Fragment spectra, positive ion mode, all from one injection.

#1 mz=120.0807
{77.039: I = 1, 91.054: I = 2 "C7H7+ loss of CH3N", 93.070: I = 6 "C7H9+ loss of HCN", 95.049: I = 1, 103.054: I = 19 "C8H7+ loss of NH3", 105.045: I = 1, 118.065: I = 1, 120.081: I = 100 "C8H10N+ precursor"}
Result: Composition C8H10N+; not identified further. May be an in-source fragment. (p = 1.00). Eluted at 14.5 min.

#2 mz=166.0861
{103.054: I = 3 "C8H7+ loss of CH5NO2", 107.049: I = 2 "C7H7O+ loss of C2H5NO", 120.081: I = 100 "C8H10N+ loss of CH2O2", 131.049: I = 3 "C9H7O+ loss of H2O + NH3", 166.086: I = 2 "C9H12NO2+ precursor"}
Result: C9H11NO2, seen as [M+H]+. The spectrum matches Phenylalanine, NC(Cc1ccccc1)C(=O)O (MSI level 2). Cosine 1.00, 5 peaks. Eluted at 14.5 min.

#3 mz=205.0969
{84.044: I = 3, 85.048: I = 3, 113.964: I = 4, 118.065: I = 9 "C8H8N+ loss of C3H5NO2", 126.055: I = 2, 127.058: I = 6, 132.081: I = 6 "C9H10N+ loss of C2H3NO2", 139.058: I = 9, 144.081: I = 18 "C10H10N+ loss of CH3NO2", 145.069: I = 4, 146.060: I = 100 "C9H8NO+ loss of C2H5NO", 159.092: I = 14 "C10H11N2+ loss of CH2O2", 170.060: I = 7 "C11H8NO+ loss of H2O + NH3", 188.071: I = 99 "C11H10NO2+ loss of NH3"}
Result: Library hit: Tryptophan; C11H12N2O2; [M+H]+; NC(Cc1c[nH]c2ccccc12)C(=O)O. The spectrum does not separate it from O=C(O)CNCc1c[nH]c2ccccc12. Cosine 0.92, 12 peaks. Eluted at 14.5 min.

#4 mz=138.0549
{68.050: I = 2, 69.034: I = 26 "C4H5O+ loss of C3H3NO", 82.065: I = 8 "C5H8N+ loss of C2O2", 96.044: I = 78 "C5H6NO+ loss of C2H2O", 96.896: I = 5, 97.028: I = 7 "C5H5O2+ loss of C2H3N", 110.060: I = 7 "C6H8NO+ loss of CO", 114.907: I = 2, 138.055: I = 100 "C7H8NO2+ precursor"}
Result: Composition C7H8NO2+; not identified further. (p = 1.00). Eluted at 14.5 min.

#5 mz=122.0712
{54.034: I = 3 "C3H4N+ loss of C3H4N2", 56.050: I = 4 "C3H6N+ loss of C3H2N2", 80.049: I = 7 "C5H6N+ loss of CH2N2", 81.045: I = 71 "C4H5N2+ loss of C2H3N", 104.071: I = 5, 122.071: I = 100 "C6H8N3+ precursor"}
Result: Composition C6H8N3+; not identified further. May be an in-source fragment. (p = 1.00). Eluted at 14.5 min.

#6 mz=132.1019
{72.081: I = 5 "C4H10N+ loss of C2H4O2", 86.096: I = 100 "C5H12N+ loss of CH2O2", 90.903: I = 6, 132.102: I = 3 "C6H14NO2+ precursor"}
Result: Composition C6H14NO2+; not identified further. (p = 1.00). Eluted at 14.6 min.
Chance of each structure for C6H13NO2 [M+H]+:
Leucine, CC(C)CC(N)C(=O)O: 18%
Isoleucine, CCC(C)C(N)C(=O)O: 5%
something else: 77%

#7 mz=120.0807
{91.054: I = 1 "C7H7+ loss of CH3N", 93.070: I = 7 "C7H9+ loss of HCN", 96.995: I = 1, 103.054: I = 21 "C8H7+ loss of NH3", 120.081: I = 100 "C8H10N+ precursor"}
Result: Composition C8H10N+; not identified further. May be an in-source fragment. (p = 1.00). Eluted at 14.6 min.

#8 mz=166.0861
{103.054: I = 3 "C8H7+ loss of CH5NO2", 107.049: I = 2 "C7H7O+ loss of C2H5NO", 120.081: I = 100 "C8H10N+ loss of CH2O2", 131.049: I = 3 "C9H7O+ loss of H2O + NH3", 166.086: I = 2 "C9H12NO2+ precursor"}
Result: Putatively Phenylalanine (C9H11NO2, [M+H]+): c1(CC(N)C(=O)O)ccccc1 Isomers are not excluded. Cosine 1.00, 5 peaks. Eluted at 14.6 min.

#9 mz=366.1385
{60.045: I = 31 "C2H6NO+", 61.029: I = 13 "C2H5O2+", 84.044: I = 15 "C4H6NO+", 85.028: I = 13 "C4H5O2+", 91.039: I = 17 "C3H7O3+", 96.044: I = 15 "C5H6NO+", 97.028: I = 13 "C5H5O2+", 98.060: I = 15 "C5H8NO+", 126.055: I = 73 "C6H8NO2+", 138.055: I = 87 "C7H8NO2+", 144.066: I = 100 "C6H10NO3+", 168.066: I = 24 "C8H10NO3+", 186.076: I = 56 "C8H12NO4+", 204.087: I = 16 "C8H14NO5+"}
Result: Composition C14H24NO10+; not identified further. (p = 1.00). Eluted at 14.6 min.

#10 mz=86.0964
{53.002: I = 3, 57.058: I = 10, 58.065: I = 4 "C3H8N+ loss of C2H4", 59.057: I = 2, 69.070: I = 36 "C5H9+ loss of NH3", 86.096: I = 100 "C5H12N+ precursor"}
Result: Composition C5H12N+; not identified further. (p = 0.99). Eluted at 14.6 min.
Chance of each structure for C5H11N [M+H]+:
pent-1-en-2-amine, C=C(N)CCC: 24%
Piperidine, C1CCNCC1: 11%
pentan-2-imine, CCCC(C)=N: 7%
3-methylbut-3-en-2-amine, C=C(C)C(C)N: 7%
something else: 51%

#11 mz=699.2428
{60.045: I = 36, 121.028: I = 54 "C7H5O2+", 126.055: I = 39 "C6H8NO2+", 138.055: I = 55 "C7H8NO2+", 144.066: I = 63 "C6H10NO3+", 167.034: I = 69 "C8H7O4+", 168.066: I = 20 "C8H10NO3+", 179.034: I = 25 "C9H7O4+", 186.076: I = 43 "C8H12NO4+", 196.060: I = 19 "C9H10NO4+", 197.044: I = 50 "C9H9O5+", 214.071: I = 24 "C9H12NO5+", 232.081: I = 18 "C9H14NO6+", 274.092: I = 100 "C11H16NO7+"}
Result: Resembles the [M+H-H2O]+ spectrum of 3'-SLN (CC(=O)NC1C(O)OC(CO)C(OC2OC(CO)C(O)C(OC3(C(=O)O)CC(O)C(NC(C)=O)C(C(O)C(O)CO)O3)C2O)C1O, m/z 657.2349); the precursor differs by +C2H2O. Ion formula C27H43N2O19+. The formula is firmer than the structure. Eluted at 14.6 min.

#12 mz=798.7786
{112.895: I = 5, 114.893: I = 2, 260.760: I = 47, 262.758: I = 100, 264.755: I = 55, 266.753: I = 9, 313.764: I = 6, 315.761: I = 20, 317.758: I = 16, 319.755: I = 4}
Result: Unassigned. Eluted at 14.7 min.

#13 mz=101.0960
{53.003: I = 6, 55.055: I = 24 "C4H7+ loss of C2H6O", 57.070: I = 100 "C4H9+ loss of C2H4O", 59.049: I = 5 "C3H7O+ loss of C3H6", 60.045: I = 3}
Result: Ion C6H13O+, likely [M+H]+ of C6H12O; structure open. (p = 0.90). Eluted at 14.7 min.
Chance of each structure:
n-Butyl vinyl ether, C=COCCCC as [M+H]+: 9%
2-Butoxyethanol, CCCCOCCO as [M+H-H2O]+: 4%
1-ethenoxy-2-methylpropane, C=COCC(C)C as [M+H]+: 4%
3-methylpentanal, CCC(C)CC=O as [M+H]+: 3%
3,3-Dimethylbutyraldehyde, CC(C)(C)CC=O as [M+H]+: 3%
something else: 77%

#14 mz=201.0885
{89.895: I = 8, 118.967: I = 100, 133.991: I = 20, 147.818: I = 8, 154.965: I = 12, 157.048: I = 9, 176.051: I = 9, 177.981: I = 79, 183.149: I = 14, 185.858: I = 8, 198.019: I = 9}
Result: No annotation. Eluted at 14.7 min.

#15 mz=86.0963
{53.003: I = 2, 56.050: I = 6 "C3H6N+ loss of C2H6", 57.058: I = 26, 58.065: I = 9 "C3H8N+ loss of C2H4", 67.054: I = 2, 69.070: I = 97 "C5H9+ loss of NH3", 86.096: I = 100 "C5H12N+ precursor"}
Result: Composition C5H12N+; not identified further. (p = 1.00). Eluted at 14.7 min.

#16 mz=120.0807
{74.060: I = 1, 78.924: I = 1, 78.985: I = 1, 91.054: I = 2 "C7H7+ loss of CH3N", 92.049: I = 1, 93.070: I = 7 "C7H9+ loss of HCN", 96.995: I = 14, 103.054: I = 21 "C8H7+ loss of NH3", 115.006: I = 1, 120.081: I = 100 "C8H10N+ precursor"}
Result: Composition C8H10N+; not identified further. May be an in-source fragment. (p = 1.00). Eluted at 14.8 min.

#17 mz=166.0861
{103.054: I = 4 "C8H7+ loss of CH5NO2", 107.049: I = 2 "C7H7O+ loss of C2H5NO", 115.964: I = 3, 120.081: I = 100 "C8H10N+ loss of CH2O2", 131.049: I = 3 "C9H7O+ loss of H2O + NH3", 166.086: I = 3 "C9H12NO2+ precursor"}
Result: C9H11NO2, seen as [M+H]+. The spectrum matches Phenylalanine, NC(Cc1ccccc1)C(=O)O (MSI level 2). Isomers are not excluded. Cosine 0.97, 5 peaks. Eluted at 14.9 min.

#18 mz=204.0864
{60.045: I = 4 "C2H6NO+", 61.029: I = 5 "C2H5O2+", 80.948: I = 3, 84.044: I = 35 "C4H6NO+", 96.044: I = 11 "C5H6NO+", 97.028: I = 5 "C5H5O2+", 98.060: I = 11 "C5H8NO+", 109.028: I = 6 "C6H5O2+ loss of C2H9NO3", 126.055: I = 64 "C6H8NO2+ loss of C2H6O3", 127.039: I = 4 "C6H7O3+ loss of C2H7NO2", 138.055: I = 100 "C7H8NO2+ loss of CH6O3", 144.066: I = 39 "C6H10NO3+ loss of C2H4O2", 168.065: I = 7 "C8H10NO3+ loss of 2 H2O", 186.076: I = 3 "C8H12NO4+ loss of H2O"}
Result: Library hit: N-acetylglucosamine; C8H15NO6; [M+H-H2O]+; CC(=O)NC1C(O)OC(CO)C(O)C1O. Alternative with the same formula: N-Acetyl-D-Mannosamine (CC(O)=NC(C=O)C(O)C(O)C(O)CO). Eluted at 14.9 min.

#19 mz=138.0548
{69.034: I = 23 "C4H5O+ loss of C3H3NO", 82.065: I = 8 "C5H8N+ loss of C2O2", 96.044: I = 73 "C5H6NO+ loss of C2H2O", 96.896: I = 7, 97.028: I = 6 "C5H5O2+ loss of C2H3N", 110.060: I = 9 "C6H8NO+ loss of CO", 114.907: I = 2, 118.967: I = 3, 138.055: I = 100 "C7H8NO2+ precursor"}
Result: Composition C7H8NO2+; not identified further. May be an in-source fragment. (p = 1.00). Eluted at 14.9 min.

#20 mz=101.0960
{53.003: I = 6, 55.055: I = 25 "C4H7+ loss of C2H6O", 57.070: I = 100 "C4H9+ loss of C2H4O", 59.049: I = 5 "C3H7O+ loss of C3H6", 60.045: I = 4}
Result: Ion C6H13O+, likely [M+H]+ of C6H12O; structure open. (p = 0.90). Eluted at 14.9 min.
Chance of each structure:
n-Butyl vinyl ether, C=COCCCC as [M+H]+: 9%
2-Butoxyethanol, CCCCOCCO as [M+H-H2O]+: 4%
1-ethenoxy-2-methylpropane, C=COCC(C)C as [M+H]+: 4%
3-methylpentanal, CCC(C)CC=O as [M+H]+: 3%
3,3-Dimethylbutyraldehyde, CC(C)(C)CC=O as [M+H]+: 3%
something else: 77%

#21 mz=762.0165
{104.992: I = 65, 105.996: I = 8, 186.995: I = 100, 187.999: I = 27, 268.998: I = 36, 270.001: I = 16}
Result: Not annotated. Eluted at 15.3 min.

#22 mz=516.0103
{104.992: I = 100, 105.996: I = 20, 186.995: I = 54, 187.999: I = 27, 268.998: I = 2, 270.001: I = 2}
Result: Unassigned. Eluted at 15.3 min.

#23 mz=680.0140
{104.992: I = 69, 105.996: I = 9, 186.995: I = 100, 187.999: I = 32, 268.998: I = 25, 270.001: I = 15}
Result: No confident match or formula. Eluted at 15.4 min.

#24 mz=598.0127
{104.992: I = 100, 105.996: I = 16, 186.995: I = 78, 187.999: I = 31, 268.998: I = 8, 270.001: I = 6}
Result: Unassigned. Eluted at 15.5 min.

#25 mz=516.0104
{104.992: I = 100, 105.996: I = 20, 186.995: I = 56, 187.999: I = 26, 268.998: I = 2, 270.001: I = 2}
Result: Unassigned. Eluted at 15.6 min.

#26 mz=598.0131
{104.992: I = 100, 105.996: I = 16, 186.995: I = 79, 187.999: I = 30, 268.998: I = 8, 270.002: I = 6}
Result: Unknown. Eluted at 15.6 min.

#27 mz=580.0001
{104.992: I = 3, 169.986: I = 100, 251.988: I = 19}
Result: No annotation. Eluted at 15.6 min.

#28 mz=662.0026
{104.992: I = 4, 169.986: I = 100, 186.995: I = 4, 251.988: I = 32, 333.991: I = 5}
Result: Not annotated. Eluted at 15.6 min.

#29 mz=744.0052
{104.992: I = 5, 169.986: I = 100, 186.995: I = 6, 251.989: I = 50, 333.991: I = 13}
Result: No confident match or formula. Eluted at 15.7 min.

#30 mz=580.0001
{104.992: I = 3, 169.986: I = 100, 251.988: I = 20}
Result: Not annotated. Eluted at 15.7 min.

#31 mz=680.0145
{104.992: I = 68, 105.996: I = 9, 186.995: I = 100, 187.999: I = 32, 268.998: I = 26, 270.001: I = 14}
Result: Unassigned. Eluted at 15.7 min.

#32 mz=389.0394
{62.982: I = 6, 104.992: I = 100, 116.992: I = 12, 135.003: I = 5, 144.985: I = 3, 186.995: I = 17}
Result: Not annotated. Eluted at 16.0 min.

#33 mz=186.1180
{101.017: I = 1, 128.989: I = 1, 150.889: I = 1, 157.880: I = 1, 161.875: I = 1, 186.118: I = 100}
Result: No annotation. Eluted at 16.1 min.

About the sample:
Species: Mus musculus
Acquired on: Thermo Exactive Plus Orbitrap
Sample: material: bone marrow-derived macrophages; treatment: medium control (no LPS, complete medium); method: HILIC, positive mode; time: 9 h; genotype: wild type; chromatography: HILIC; XBridge BEH Amide (150 x 2.1mm, 2.5um)
Title: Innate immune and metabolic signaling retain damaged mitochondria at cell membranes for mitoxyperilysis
